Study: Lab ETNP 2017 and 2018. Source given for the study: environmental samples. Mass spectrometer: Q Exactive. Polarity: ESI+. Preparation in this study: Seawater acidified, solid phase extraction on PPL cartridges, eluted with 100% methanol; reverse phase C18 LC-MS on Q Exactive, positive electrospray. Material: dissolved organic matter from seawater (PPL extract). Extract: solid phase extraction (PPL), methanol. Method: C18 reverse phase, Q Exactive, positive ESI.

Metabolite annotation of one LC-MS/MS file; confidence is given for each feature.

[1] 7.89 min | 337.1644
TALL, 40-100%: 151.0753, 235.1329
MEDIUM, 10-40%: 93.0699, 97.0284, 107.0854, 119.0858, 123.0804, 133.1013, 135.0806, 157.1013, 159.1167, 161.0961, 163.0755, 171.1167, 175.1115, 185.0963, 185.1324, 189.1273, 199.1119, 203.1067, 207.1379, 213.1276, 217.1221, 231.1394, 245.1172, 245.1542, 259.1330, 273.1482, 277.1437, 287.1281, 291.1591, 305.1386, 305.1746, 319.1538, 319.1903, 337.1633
The ion is C18H25O6+. (p = 1.00).
Peak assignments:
  337.1633 = C18H25O6+ precursor
  319.1538 = C18H23O5+ (loss of H2O)
  305.1386 = C17H21O5+ (loss of CH4O)
  291.1591 = C17H23O4+ (loss of CH2O2)
  287.1281 = C17H19O4+ (loss of CH6O2)
  277.1437 = C16H21O4+ (loss of C2H4O2)
  273.1482 = C17H21O3+ (loss of CH2O2 + H2O)
  259.1330 = C16H19O3+ (loss of C2H6O3)
  245.1542 = C16H21O2+ (loss of C2H4O4)
  245.1172 = C15H17O3+ (loss of C3H8O3)
  235.1329 = C14H19O3+ (loss of C4H6O3)
  217.1221 = C14H17O2+ (loss of C4H8O4)
  213.1276 = C15H17O+ (loss of C3H8O5)
  207.1379 = C13H19O2+ (loss of C5H6O4)
  203.1067 = C13H15O2+ (loss of C5H10O4)
  199.1119 = C14H15O+ (loss of C4H10O5)
  189.1273 = C13H17O+ (loss of C5H8O5)
  185.1324 = C14H17+ (loss of C4H8O6)
  185.0963 = C13H13O+ (loss of C5H12O5)
  175.1115 = C12H15O+ (loss of C6H10O5)
  171.1167 = C13H15+ (loss of C5H10O6)
  163.0755 = C10H11O2+ (loss of C8H14O4)
  161.0961 = C11H13O+ (loss of C7H12O5)
  159.1167 = C12H15+ (loss of C6H10O6)
  157.1013 = C12H13+ (loss of C6H12O6)
  151.0753 = C9H11O2+ (loss of C9H14O4)
  135.0806 = C9H11O+
  133.1013 = C10H13+
  123.0804 = C8H11O+
  119.0858 = C9H11+
  107.0854 = C8H11+
  97.0284 = C5H5O2+
  93.0699 = C7H9+

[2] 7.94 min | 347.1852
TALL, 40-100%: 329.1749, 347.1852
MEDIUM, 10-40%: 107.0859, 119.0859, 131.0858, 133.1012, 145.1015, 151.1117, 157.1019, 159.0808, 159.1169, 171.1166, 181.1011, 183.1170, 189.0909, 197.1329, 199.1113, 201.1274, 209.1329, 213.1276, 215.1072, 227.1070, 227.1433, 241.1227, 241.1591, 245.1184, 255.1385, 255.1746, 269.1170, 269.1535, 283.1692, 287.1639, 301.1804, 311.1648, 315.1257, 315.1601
The ion is C20H27O5+. (p = 1.00).
Peak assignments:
  347.1852 = C20H27O5+ precursor
  329.1749 = C20H25O4+ (loss of H2O)
  315.1601 = C19H23O4+ (loss of CH4O)
  311.1648 = C20H23O3+ (loss of 2 H2O)
  301.1804 = C19H25O3+ (loss of CH2O2)
  287.1639 = C18H23O3+ (loss of C2H4O2)
  283.1692 = C19H23O2+ (loss of CH2O2 + H2O)
  269.1535 = C18H21O2+ (loss of C2H6O3)
  269.1170 = C17H17O3+ (loss of C3H10O2)
  255.1746 = C18H23O+ (loss of C2H4O4)
  255.1385 = C17H19O2+ (loss of C3H8O3)
  241.1591 = C17H21O+ (loss of C3H6O4)
  241.1227 = C16H17O2+ (loss of C4H10O3)
  227.1433 = C16H19O+ (loss of C4H8O4)
  227.1070 = C15H15O2+ (loss of C5H12O3)
  215.1072 = C14H15O2+ (loss of C6H12O3)
  213.1276 = C15H17O+ (loss of C5H10O4)
  209.1329 = C16H17+ (loss of C4H10O5)
  201.1274 = C14H17O+ (loss of C6H10O4)
  199.1113 = C14H15O+ (loss of C6H12O4)
  197.1329 = C15H17+ (loss of C5H10O5)
  189.0909 = C12H13O2+ (loss of C8H14O3)
  183.1170 = C14H15+ (loss of C6H12O5)
  181.1011 = C14H13+ (loss of C6H14O5)
  171.1166 = C13H15+ (loss of C7H12O5)
  159.1169 = C12H15+ (loss of C8H12O5)
  159.0808 = C11H11O+ (loss of C9H16O4)
  157.1019 = C12H13+ (loss of C8H14O5)
  151.1117 = C10H15O+ (loss of C10H12O4)
  145.1015 = C11H13+
  133.1012 = C10H13+
  131.0858 = C10H11+
  119.0859 = C9H11+
  107.0859 = C8H11+

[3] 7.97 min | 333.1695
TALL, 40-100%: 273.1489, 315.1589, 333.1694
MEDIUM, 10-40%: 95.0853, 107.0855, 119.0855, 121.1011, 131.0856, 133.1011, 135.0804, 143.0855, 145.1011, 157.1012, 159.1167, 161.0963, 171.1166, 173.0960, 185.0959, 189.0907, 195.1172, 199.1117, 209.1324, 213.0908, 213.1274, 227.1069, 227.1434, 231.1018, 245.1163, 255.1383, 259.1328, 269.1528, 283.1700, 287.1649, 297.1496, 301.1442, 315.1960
The ion is C19H25O5+. (p = 1.00).
Peak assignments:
  333.1694 = C19H25O5+ precursor
  315.1589 = C19H23O4+ (loss of H2O)
  301.1442 = C18H21O4+ (loss of CH4O)
  297.1496 = C19H21O3+ (loss of 2 H2O)
  287.1649 = C18H23O3+ (loss of CH2O2)
  273.1489 = C17H21O3+ (loss of C2H4O2)
  269.1528 = C18H21O2+ (loss of CH2O2 + H2O)
  259.1328 = C16H19O3+ (loss of C3H6O2)
  255.1383 = C17H19O2+ (loss of C2H6O3)
  245.1163 = C15H17O3+ (loss of C4H8O2)
  231.1018 = C14H15O3+ (loss of C5H10O2)
  227.1434 = C16H19O+ (loss of C3H6O4)
  227.1069 = C15H15O2+ (loss of C4H10O3)
  213.1274 = C15H17O+ (loss of C4H8O4)
  213.0908 = C14H13O2+ (loss of C5H12O3)
  209.1324 = C16H17+ (loss of C3H8O5)
  199.1117 = C14H15O+ (loss of C5H10O4)
  195.1172 = C15H15+ (loss of C4H10O5)
  189.0907 = C12H13O2+ (loss of C7H12O3)
  185.0959 = C13H13O+ (loss of C6H12O4)
  173.0960 = C12H13O+ (loss of C7H12O4)
  171.1166 = C13H15+ (loss of C6H10O5)
  161.0963 = C11H13O+ (loss of C8H12O4)
  159.1167 = C12H15+ (loss of C7H10O5)
  157.1012 = C12H13+ (loss of C7H12O5)
  145.1011 = C11H13+ (loss of C8H12O5)
  143.0855 = C11H11+ (loss of C8H14O5)
  135.0804 = C9H11O+ (loss of C10H14O4)
  133.1011 = C10H13+
  131.0856 = C10H11+
  121.1011 = C9H13+
  119.0855 = C9H11+
  107.0855 = C8H11+
  95.0853 = C7H11+

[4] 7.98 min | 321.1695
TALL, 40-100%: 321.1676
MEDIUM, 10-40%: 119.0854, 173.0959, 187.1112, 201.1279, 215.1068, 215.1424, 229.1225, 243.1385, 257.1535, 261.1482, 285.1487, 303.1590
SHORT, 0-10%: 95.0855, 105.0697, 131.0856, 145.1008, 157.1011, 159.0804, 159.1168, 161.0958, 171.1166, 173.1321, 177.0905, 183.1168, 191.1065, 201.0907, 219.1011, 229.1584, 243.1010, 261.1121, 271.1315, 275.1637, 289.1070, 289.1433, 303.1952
No annotation.

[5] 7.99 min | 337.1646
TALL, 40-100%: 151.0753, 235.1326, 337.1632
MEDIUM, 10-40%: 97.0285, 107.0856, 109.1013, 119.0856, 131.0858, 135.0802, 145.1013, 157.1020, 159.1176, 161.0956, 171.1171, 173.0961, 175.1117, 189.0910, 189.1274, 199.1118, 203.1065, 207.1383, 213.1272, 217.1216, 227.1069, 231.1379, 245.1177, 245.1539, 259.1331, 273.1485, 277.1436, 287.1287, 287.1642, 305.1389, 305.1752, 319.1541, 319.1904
The ion is C18H25O6+. (p = 1.00).
Peak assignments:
  337.1632 = C18H25O6+ precursor
  319.1541 = C18H23O5+ (loss of H2O)
  305.1389 = C17H21O5+ (loss of CH4O)
  287.1287 = C17H19O4+ (loss of CH6O2)
  277.1436 = C16H21O4+ (loss of C2H4O2)
  273.1485 = C17H21O3+ (loss of CH2O2 + H2O)
  259.1331 = C16H19O3+ (loss of C2H6O3)
  245.1539 = C16H21O2+ (loss of C2H4O4)
  245.1177 = C15H17O3+ (loss of C3H8O3)
  235.1326 = C14H19O3+ (loss of C4H6O3)
  231.1379 = C15H19O2+ (loss of C3H6O4)
  227.1069 = C15H15O2+ (loss of C3H10O4)
  217.1216 = C14H17O2+ (loss of C4H8O4)
  213.1272 = C15H17O+ (loss of C3H8O5)
  207.1383 = C13H19O2+ (loss of C5H6O4)
  203.1065 = C13H15O2+ (loss of C5H10O4)
  199.1118 = C14H15O+ (loss of C4H10O5)
  189.1274 = C13H17O+ (loss of C5H8O5)
  189.0910 = C12H13O2+ (loss of C6H12O4)
  175.1117 = C12H15O+ (loss of C6H10O5)
  173.0961 = C12H13O+ (loss of C6H12O5)
  171.1171 = C13H15+ (loss of C5H10O6)
  161.0956 = C11H13O+ (loss of C7H12O5)
  159.1176 = C12H15+ (loss of C6H10O6)
  157.1020 = C12H13+ (loss of C6H12O6)
  151.0753 = C9H11O2+ (loss of C9H14O4)
  145.1013 = C11H13+ (loss of C7H12O6)
  135.0802 = C9H11O+
  131.0858 = C10H11+
  119.0856 = C9H11+
  109.1013 = C8H13+
  107.0856 = C8H11+
  97.0285 = C5H5O2+

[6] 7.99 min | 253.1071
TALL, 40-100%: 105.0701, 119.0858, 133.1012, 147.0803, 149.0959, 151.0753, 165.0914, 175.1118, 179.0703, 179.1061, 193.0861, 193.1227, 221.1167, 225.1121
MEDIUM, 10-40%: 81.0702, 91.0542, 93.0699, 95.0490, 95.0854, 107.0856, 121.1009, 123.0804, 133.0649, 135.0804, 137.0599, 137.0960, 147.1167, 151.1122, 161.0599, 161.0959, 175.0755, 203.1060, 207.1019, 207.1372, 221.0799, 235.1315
The ion is C13H17O5+. (p = 1.00).
Peak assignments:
  225.1121 = C12H17O4+ (loss of CO)
  221.0799 = C12H13O4+ (loss of CH4O)
  207.1019 = C12H15O3+ (loss of CH2O2)
  193.0861 = C11H13O3+ (loss of C2H4O2)
  179.1061 = C11H15O2+ (loss of C2H2O3)
  179.0703 = C10H11O3+ (loss of C3H6O2)
  175.1118 = C12H15O+ (loss of CH2O4)
  175.0755 = C11H11O2+ (loss of C2H6O3)
  165.0914 = C10H13O2+ (loss of C3H4O3)
  161.0959 = C11H13O+ (loss of C2H4O4)
  161.0599 = C10H9O2+ (loss of C3H8O3)
  151.1122 = C10H15O+ (loss of C3H2O4)
  151.0753 = C9H11O2+ (loss of C4H6O3)
  149.0959 = C10H13O+ (loss of C3H4O4)
  147.1167 = C11H15+ (loss of C2H2O5)
  147.0803 = C10H11O+ (loss of C3H6O4)
  137.0960 = C9H13O+ (loss of C4H4O4)
  137.0599 = C8H9O2+ (loss of C5H8O3)
  135.0804 = C9H11O+ (loss of C4H6O4)
  133.1012 = C10H13+ (loss of C3H4O5)
  133.0649 = C9H9O+ (loss of C4H8O4)
  123.0804 = C8H11O+ (loss of C5H6O4)
  121.1009 = C9H13+ (loss of C4H4O5)
  119.0858 = C9H11+ (loss of C4H6O5)
  107.0856 = C8H11+ (loss of C5H6O5)
  105.0701 = C8H9+ (loss of C5H8O5)
  95.0854 = C7H11+ (loss of C6H6O5)
  95.0490 = C6H7O+ (loss of C7H10O4)
  93.0699 = C7H9+ (loss of C6H8O5)
  91.0542 = C7H7+ (loss of C6H10O5)
  81.0702 = C6H9+ (loss of C7H8O5)

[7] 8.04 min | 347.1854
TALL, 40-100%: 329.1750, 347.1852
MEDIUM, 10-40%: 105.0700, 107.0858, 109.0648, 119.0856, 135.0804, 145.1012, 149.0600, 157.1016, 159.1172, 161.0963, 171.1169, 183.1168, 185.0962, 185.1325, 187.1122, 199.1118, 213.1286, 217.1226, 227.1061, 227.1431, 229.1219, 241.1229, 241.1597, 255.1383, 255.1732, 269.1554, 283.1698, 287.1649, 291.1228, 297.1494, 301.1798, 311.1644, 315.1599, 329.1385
The ion is C20H27O5+. (p = 0.99).
Peak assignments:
  347.1852 = C20H27O5+ precursor
  329.1750 = C20H25O4+ (loss of H2O)
  315.1599 = C19H23O4+ (loss of CH4O)
  311.1644 = C20H23O3+ (loss of 2 H2O)
  301.1798 = C19H25O3+ (loss of CH2O2)
  297.1494 = C19H21O3+ (loss of CH6O2)
  291.1228 = C16H19O5+ (loss of C4H8)
  287.1649 = C18H23O3+ (loss of C2H4O2)
  283.1698 = C19H23O2+ (loss of CH2O2 + H2O)
  255.1383 = C17H19O2+ (loss of C3H8O3)
  241.1597 = C17H21O+ (loss of C3H6O4)
  241.1229 = C16H17O2+ (loss of C4H10O3)
  229.1219 = C15H17O2+ (loss of C5H10O3)
  227.1431 = C16H19O+ (loss of C4H8O4)
  227.1061 = C15H15O2+ (loss of C5H12O3)
  217.1226 = C14H17O2+ (loss of C6H10O3)
  199.1118 = C14H15O+ (loss of C6H12O4)
  187.1122 = C13H15O+ (loss of C7H12O4)
  185.1325 = C14H17+ (loss of C6H10O5)
  185.0962 = C13H13O+ (loss of C7H14O4)
  183.1168 = C14H15+ (loss of C6H12O5)
  171.1169 = C13H15+ (loss of C7H12O5)
  161.0963 = C11H13O+ (loss of C9H14O4)
  159.1172 = C12H15+ (loss of C8H12O5)
  157.1016 = C12H13+ (loss of C8H14O5)
  149.0600 = C9H9O2+ (loss of C11H18O3)
  145.1012 = C11H13+
  135.0804 = C9H11O+
  119.0856 = C9H11+
  109.0648 = C7H9O+
  107.0858 = C8H11+
  105.0700 = C8H9+

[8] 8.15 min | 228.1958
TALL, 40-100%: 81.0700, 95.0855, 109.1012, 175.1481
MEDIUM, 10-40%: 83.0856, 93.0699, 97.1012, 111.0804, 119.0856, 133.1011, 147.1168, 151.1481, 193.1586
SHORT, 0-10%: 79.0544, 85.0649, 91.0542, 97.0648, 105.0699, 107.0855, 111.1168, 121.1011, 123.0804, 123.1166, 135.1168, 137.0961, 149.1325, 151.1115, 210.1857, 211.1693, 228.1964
The ion is C13H26NO2+. Likely class: Fatty Acyls. (p = 1.00).
Peak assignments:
  228.1964 = C13H26NO2+ precursor
  211.1693 = C13H23O2+ (loss of NH3)
  210.1857 = C13H24NO+ (loss of H2O)
  193.1586 = C13H21O+ (loss of H2O + NH3)
  175.1481 = C13H19+ (loss of 2 H2O + NH3)
  151.1481 = C11H19+ (loss of C2H7NO2)
  151.1115 = C10H15O+ (loss of C3H11NO)
  149.1325 = C11H17+ (loss of C2H9NO2)
  147.1168 = C11H15+ (loss of C2H11NO2)
  135.1168 = C10H15+ (loss of C3H11NO2)
  133.1011 = C10H13+ (loss of C3H13NO2)
  123.1166 = C9H15+ (loss of C4H11NO2)
  123.0804 = C8H11O+ (loss of C5H15NO)
  121.1011 = C9H13+ (loss of C4H13NO2)
  119.0856 = C9H11+ (loss of C4H15NO2)
  111.1168 = C8H15+ (loss of C5H11NO2)
  111.0804 = C7H11O+ (loss of C6H15NO)
  109.1012 = C8H13+ (loss of C5H13NO2)
  107.0855 = C8H11+ (loss of C5H15NO2)
  105.0699 = C8H9+ (loss of C5H17NO2)
  97.1012 = C7H13+ (loss of C6H13NO2)
  97.0648 = C6H9O+ (loss of C7H17NO)
  95.0855 = C7H11+ (loss of C6H15NO2)
  93.0699 = C7H9+ (loss of C6H17NO2)
  91.0542 = C7H7+ (loss of C6H19NO2)
  85.0649 = C5H9O+ (loss of C8H17NO)
  83.0856 = C6H11+ (loss of C7H15NO2)
  81.0700 = C6H9+ (loss of C7H17NO2)
  79.0544 = C6H7+ (loss of C7H19NO2)

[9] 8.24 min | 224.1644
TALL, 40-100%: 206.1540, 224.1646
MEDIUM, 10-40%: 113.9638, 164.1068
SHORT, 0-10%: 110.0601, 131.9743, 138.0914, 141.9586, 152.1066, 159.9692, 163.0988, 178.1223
Likely formula C13H21NO2 ([M+H]+, ion C13H22NO2+). (p = 0.86).
Peak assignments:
  224.1646 = C13H22NO2+ precursor
  206.1540 = C13H20NO+ (loss of H2O)
  178.1223 = C11H16NO+ (loss of C2H6O)
  164.1068 = C10H14NO+ (loss of C3H8O)
  152.1066 = C9H14NO+ (loss of C4H8O)
  138.0914 = C8H12NO+ (loss of C5H10O)
  110.0601 = C6H8NO+ (loss of C7H14O)

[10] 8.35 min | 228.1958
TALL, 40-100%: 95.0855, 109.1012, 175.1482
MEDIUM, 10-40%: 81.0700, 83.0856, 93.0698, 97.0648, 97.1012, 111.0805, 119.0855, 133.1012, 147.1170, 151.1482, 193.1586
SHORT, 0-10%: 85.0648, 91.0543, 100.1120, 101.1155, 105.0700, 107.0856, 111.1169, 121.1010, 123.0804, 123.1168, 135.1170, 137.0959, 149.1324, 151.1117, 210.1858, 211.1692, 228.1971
The ion is C13H26NO2+. Likely class: Fatty Acyls. (p = 1.00).
Peak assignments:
  228.1971 = C13H26NO2+ precursor
  211.1692 = C13H23O2+ (loss of NH3)
  210.1858 = C13H24NO+ (loss of H2O)
  193.1586 = C13H21O+ (loss of H2O + NH3)
  175.1482 = C13H19+ (loss of 2 H2O + NH3)
  151.1482 = C11H19+ (loss of C2H7NO2)
  151.1117 = C10H15O+ (loss of C3H11NO)
  149.1324 = C11H17+ (loss of C2H9NO2)
  147.1170 = C11H15+ (loss of C2H11NO2)
  135.1170 = C10H15+ (loss of C3H11NO2)
  133.1012 = C10H13+ (loss of C3H13NO2)
  123.1168 = C9H15+ (loss of C4H11NO2)
  123.0804 = C8H11O+ (loss of C5H15NO)
  121.1010 = C9H13+ (loss of C4H13NO2)
  119.0855 = C9H11+ (loss of C4H15NO2)
  111.1169 = C8H15+ (loss of C5H11NO2)
  111.0805 = C7H11O+ (loss of C6H15NO)
  109.1012 = C8H13+ (loss of C5H13NO2)
  107.0856 = C8H11+ (loss of C5H15NO2)
  105.0700 = C8H9+ (loss of C5H17NO2)
  100.1120 = C6H14N+ (loss of C7H12O2)
  97.1012 = C7H13+ (loss of C6H13NO2)
  97.0648 = C6H9O+ (loss of C7H17NO)
  95.0855 = C7H11+ (loss of C6H15NO2)
  93.0698 = C7H9+ (loss of C6H17NO2)
  91.0543 = C7H7+ (loss of C6H19NO2)
  85.0648 = C5H9O+ (loss of C8H17NO)
  83.0856 = C6H11+ (loss of C7H15NO2)
  81.0700 = C6H9+ (loss of C7H17NO2)

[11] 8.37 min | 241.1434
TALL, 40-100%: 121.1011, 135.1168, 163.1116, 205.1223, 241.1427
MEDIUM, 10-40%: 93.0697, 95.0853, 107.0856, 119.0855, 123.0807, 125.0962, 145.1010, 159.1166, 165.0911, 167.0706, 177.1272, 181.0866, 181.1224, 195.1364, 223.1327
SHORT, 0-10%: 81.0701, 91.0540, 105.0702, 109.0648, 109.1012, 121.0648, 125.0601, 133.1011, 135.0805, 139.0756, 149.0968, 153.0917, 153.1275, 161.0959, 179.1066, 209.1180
Likely formula C13H20O4 ([M+H]+, ion C13H21O4+). (p = 0.96).
Peak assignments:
  241.1427 = C13H21O4+ precursor
  223.1327 = C13H19O3+ (loss of H2O)
  209.1180 = C12H17O3+ (loss of CH4O)
  205.1223 = C13H17O2+ (loss of 2 H2O)
  181.1224 = C11H17O2+ (loss of C2H4O2)
  181.0866 = C10H13O3+ (loss of C3H8O)
  179.1066 = C11H15O2+ (loss of C2H6O2)
  177.1272 = C12H17O+ (loss of CH2O2 + H2O)
  167.0706 = C9H11O3+ (loss of C4H10O)
  165.0911 = C10H13O2+ (loss of C3H8O2)
  163.1116 = C11H15O+ (loss of C2H6O3)
  161.0959 = C11H13O+ (loss of C2H8O3)
  159.1166 = C12H15+ (loss of CH6O4)
  153.1275 = C10H17O+ (loss of C3H4O3)
  153.0917 = C9H13O2+ (loss of C4H8O2)
  149.0968 = C10H13O+ (loss of C3H8O3)
  145.1010 = C11H13+ (loss of C2H8O4)
  139.0756 = C8H11O2+ (loss of C5H10O2)
  135.1168 = C10H15+ (loss of C3H6O4)
  135.0805 = C9H11O+ (loss of C4H10O3)
  133.1011 = C10H13+ (loss of C3H8O4)
  125.0962 = C8H13O+ (loss of C5H8O3)
  125.0601 = C7H9O2+ (loss of C6H12O2)
  123.0807 = C8H11O+ (loss of C5H10O3)
  121.1011 = C9H13+ (loss of C4H8O4)
  121.0648 = C8H9O+ (loss of C5H12O3)
  119.0855 = C9H11+ (loss of C4H10O4)
  109.1012 = C8H13+ (loss of C5H8O4)
  109.0648 = C7H9O+ (loss of C6H12O3)
  107.0856 = C8H11+ (loss of C5H10O4)
  105.0702 = C8H9+ (loss of C5H12O4)
  95.0853 = C7H11+ (loss of C6H10O4)
  93.0697 = C7H9+ (loss of C6H12O4)
  91.0540 = C7H7+ (loss of C6H14O4)
  81.0701 = C6H9+ (loss of C7H12O4)

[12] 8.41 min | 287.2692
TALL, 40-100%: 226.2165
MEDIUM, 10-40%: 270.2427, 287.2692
Likely formula C16H34N2O2 ([M+H]+, ion C16H35N2O2+). (p = 0.99).
Ranked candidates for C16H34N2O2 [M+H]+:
  N-[2-(2-hydroxyethylamino)ethyl]dodecanamide, CCCCCCCCCCCC(=O)NCCNCCO 23%
  none of these 77%
Peak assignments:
  287.2692 = C16H35N2O2+ precursor
  270.2427 = C16H32NO2+ (loss of NH3)
  226.2165 = C14H28NO+ (loss of C2H7NO)

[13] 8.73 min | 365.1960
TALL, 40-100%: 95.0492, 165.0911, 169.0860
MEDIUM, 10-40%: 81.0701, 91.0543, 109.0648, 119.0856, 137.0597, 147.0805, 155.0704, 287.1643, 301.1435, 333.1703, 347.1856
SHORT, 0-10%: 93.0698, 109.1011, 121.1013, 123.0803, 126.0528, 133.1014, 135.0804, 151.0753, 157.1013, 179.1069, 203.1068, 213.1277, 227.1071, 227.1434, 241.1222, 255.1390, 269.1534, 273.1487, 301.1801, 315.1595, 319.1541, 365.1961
The ion is C20H29O6+. (p = 1.00).
Peak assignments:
  365.1961 = C20H29O6+ precursor
  347.1856 = C20H27O5+ (loss of H2O)
  333.1703 = C19H25O5+ (loss of CH4O)
  319.1541 = C18H23O5+ (loss of C2H6O)
  315.1595 = C19H23O4+ (loss of CH6O2)
  301.1801 = C19H25O3+ (loss of CH2O2 + H2O)
  301.1435 = C18H21O4+ (loss of C2H8O2)
  287.1643 = C18H23O3+ (loss of C2H6O3)
  273.1487 = C17H21O3+ (loss of C3H8O3)
  269.1534 = C18H21O2+ (loss of C2H8O4)
  227.1434 = C16H19O+ (loss of C4H10O5)
  213.1277 = C15H17O+ (loss of C5H12O5)
  203.1068 = C13H15O2+ (loss of C7H14O4)
  179.1069 = C11H15O2+ (loss of C9H14O4)
  169.0860 = C9H13O3+ (loss of C11H16O3)
  165.0911 = C10H13O2+
  157.1013 = C12H13+
  155.0704 = C8H11O3+
  151.0753 = C9H11O2+
  147.0805 = C10H11O+
  137.0597 = C8H9O2+
  135.0804 = C9H11O+
  133.1014 = C10H13+
  123.0803 = C8H11O+
  121.1013 = C9H13+
  119.0856 = C9H11+
  109.1011 = C8H13+
  109.0648 = C7H9O+
  95.0492 = C6H7O+
  93.0698 = C7H9+
  91.0543 = C7H7+
  81.0701 = C6H9+

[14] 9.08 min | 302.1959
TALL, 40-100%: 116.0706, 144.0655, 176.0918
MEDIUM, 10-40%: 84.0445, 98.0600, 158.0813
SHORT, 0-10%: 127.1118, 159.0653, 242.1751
[M+H]+ of C15H27NO5: Glu-C10:0, CCCCCCCCCC(=O)NC(CCC(=O)O)C(=O)O, or an isomer much like it. Likely class: Carboxylic acids and derivatives. (p = 0.90).
Peak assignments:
  242.1751 = C13H24NO3+ (loss of C2H4O2)
  176.0918 = C7H14NO4+ (loss of C8H14O)
  159.0653 = C7H11O4+ (loss of C8H17NO)
  158.0813 = C7H12NO3+ (loss of C8H16O2)
  144.0655 = C6H10NO3+ (loss of C9H18O2)
  127.1118 = C8H15O+ (loss of C7H13NO4)
  116.0706 = C5H10NO2+ (loss of C10H18O3)
  98.0600 = C5H8NO+
  84.0445 = C4H6NO+

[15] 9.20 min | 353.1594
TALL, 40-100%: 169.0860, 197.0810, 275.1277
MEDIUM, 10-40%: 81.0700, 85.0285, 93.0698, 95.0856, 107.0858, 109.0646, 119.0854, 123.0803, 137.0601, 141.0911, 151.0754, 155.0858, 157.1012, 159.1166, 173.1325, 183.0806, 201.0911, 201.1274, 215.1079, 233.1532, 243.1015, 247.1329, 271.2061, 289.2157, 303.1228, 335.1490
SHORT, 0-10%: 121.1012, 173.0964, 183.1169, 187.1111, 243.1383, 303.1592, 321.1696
Likely formula C18H24O7 ([M+H]+, ion C18H25O7+). (p = 0.84).
Peak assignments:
  335.1490 = C18H23O6+ (loss of H2O)
  303.1228 = C17H19O5+ (loss of CH6O2)
  275.1277 = C16H19O4+ (loss of C2H6O3)
  247.1329 = C15H19O3+ (loss of C3H6O4)
  243.1383 = C16H19O2+ (loss of C2H6O5)
  243.1015 = C15H15O3+ (loss of C3H10O4)
  233.1532 = C15H21O2+ (loss of C3H4O5)
  201.1274 = C14H17O+ (loss of C4H8O6)
  201.0911 = C13H13O2+ (loss of C5H12O5)
  197.0810 = C10H13O4+ (loss of C8H12O3)
  187.1111 = C13H15O+ (loss of C5H10O6)
  183.1169 = C14H15+ (loss of C4H10O7)
  183.0806 = C13H11O+ (loss of C5H14O6)
  173.1325 = C13H17+ (loss of C5H8O7)
  173.0964 = C12H13O+ (loss of C6H12O6)
  169.0860 = C9H13O3+ (loss of C9H12O4)
  159.1166 = C12H15+ (loss of C6H10O7)
  157.1012 = C12H13+ (loss of C6H12O7)
  155.0858 = C12H11+ (loss of C6H14O7)
  151.0754 = C9H11O2+
  141.0911 = C8H13O2+
  137.0601 = C8H9O2+
  123.0803 = C8H11O+
  121.1012 = C9H13+
  119.0854 = C9H11+
  109.0646 = C7H9O+
  107.0858 = C8H11+
  95.0856 = C7H11+
  93.0698 = C7H9+
  85.0285 = C4H5O2+
  81.0700 = C6H9+

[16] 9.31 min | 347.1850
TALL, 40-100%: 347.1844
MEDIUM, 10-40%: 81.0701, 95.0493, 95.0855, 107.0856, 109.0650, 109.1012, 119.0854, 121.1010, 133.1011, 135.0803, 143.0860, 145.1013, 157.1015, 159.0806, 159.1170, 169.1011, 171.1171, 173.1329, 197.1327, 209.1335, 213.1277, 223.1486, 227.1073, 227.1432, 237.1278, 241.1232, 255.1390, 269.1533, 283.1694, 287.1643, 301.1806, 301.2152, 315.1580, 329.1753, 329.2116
The ion is C20H27O5+. (p = 0.99).
Peak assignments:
  347.1844 = C20H27O5+ precursor
  329.1753 = C20H25O4+ (loss of H2O)
  301.1806 = C19H25O3+ (loss of CH2O2)
  287.1643 = C18H23O3+ (loss of C2H4O2)
  283.1694 = C19H23O2+ (loss of CH2O2 + H2O)
  269.1533 = C18H21O2+ (loss of C2H6O3)
  255.1390 = C17H19O2+ (loss of C3H8O3)
  241.1232 = C16H17O2+ (loss of C4H10O3)
  237.1278 = C17H17O+ (loss of C3H10O4)
  227.1432 = C16H19O+ (loss of C4H8O4)
  227.1073 = C15H15O2+ (loss of C5H12O3)
  223.1486 = C17H19+ (loss of C3H8O5)
  213.1277 = C15H17O+ (loss of C5H10O4)
  209.1335 = C16H17+ (loss of C4H10O5)
  197.1327 = C15H17+ (loss of C5H10O5)
  173.1329 = C13H17+ (loss of C7H10O5)
  171.1171 = C13H15+ (loss of C7H12O5)
  169.1011 = C13H13+ (loss of C7H14O5)
  159.1170 = C12H15+ (loss of C8H12O5)
  159.0806 = C11H11O+ (loss of C9H16O4)
  157.1015 = C12H13+ (loss of C8H14O5)
  145.1013 = C11H13+
  143.0860 = C11H11+
  135.0803 = C9H11O+
  133.1011 = C10H13+
  121.1010 = C9H13+
  119.0854 = C9H11+
  109.1012 = C8H13+
  109.0650 = C7H9O+
  107.0856 = C8H11+
  95.0855 = C7H11+
  95.0493 = C6H7O+
  81.0701 = C6H9+

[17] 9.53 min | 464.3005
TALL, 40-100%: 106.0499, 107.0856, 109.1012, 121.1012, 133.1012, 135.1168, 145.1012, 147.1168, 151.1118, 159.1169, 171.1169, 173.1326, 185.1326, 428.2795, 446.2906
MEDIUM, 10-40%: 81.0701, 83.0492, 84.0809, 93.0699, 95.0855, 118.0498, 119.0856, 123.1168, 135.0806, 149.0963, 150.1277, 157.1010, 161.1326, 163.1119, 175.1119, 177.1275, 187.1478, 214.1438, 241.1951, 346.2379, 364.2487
The ion is C26H42NO6+. (p = 1.00).
Peak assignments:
  446.2906 = C26H40NO5+ (loss of H2O)
  428.2795 = C26H38NO4+ (loss of 2 H2O)
  364.2487 = C21H34NO4+ (loss of C5H8O2)
  346.2379 = C21H32NO3+ (loss of C5H10O3)
  241.1951 = C18H25+
  214.1438 = C11H20NO3+
  187.1478 = C14H19+
  185.1326 = C14H17+
  177.1275 = C12H17O+
  175.1119 = C12H15O+
  173.1326 = C13H17+
  171.1169 = C13H15+
  163.1119 = C11H15O+
  161.1326 = C12H17+
  159.1169 = C12H15+
  157.1010 = C12H13+
  151.1118 = C10H15O+
  150.1277 = C10H16N+
  149.0963 = C10H13O+
  147.1168 = C11H15+
  145.1012 = C11H13+
  135.1168 = C10H15+
  135.0806 = C9H11O+
  133.1012 = C10H13+
  123.1168 = C9H15+
  121.1012 = C9H13+
  119.0856 = C9H11+
  118.0498 = C4H8NO3+
  109.1012 = C8H13+
  107.0856 = C8H11+
  106.0499 = C3H8NO3+
  95.0855 = C7H11+
  93.0699 = C7H9+
  84.0809 = C5H10N+
  83.0492 = C5H7O+
  81.0701 = C6H9+

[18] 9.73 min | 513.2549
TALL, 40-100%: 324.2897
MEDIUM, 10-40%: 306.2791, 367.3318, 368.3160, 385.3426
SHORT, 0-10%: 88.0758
Unknown.
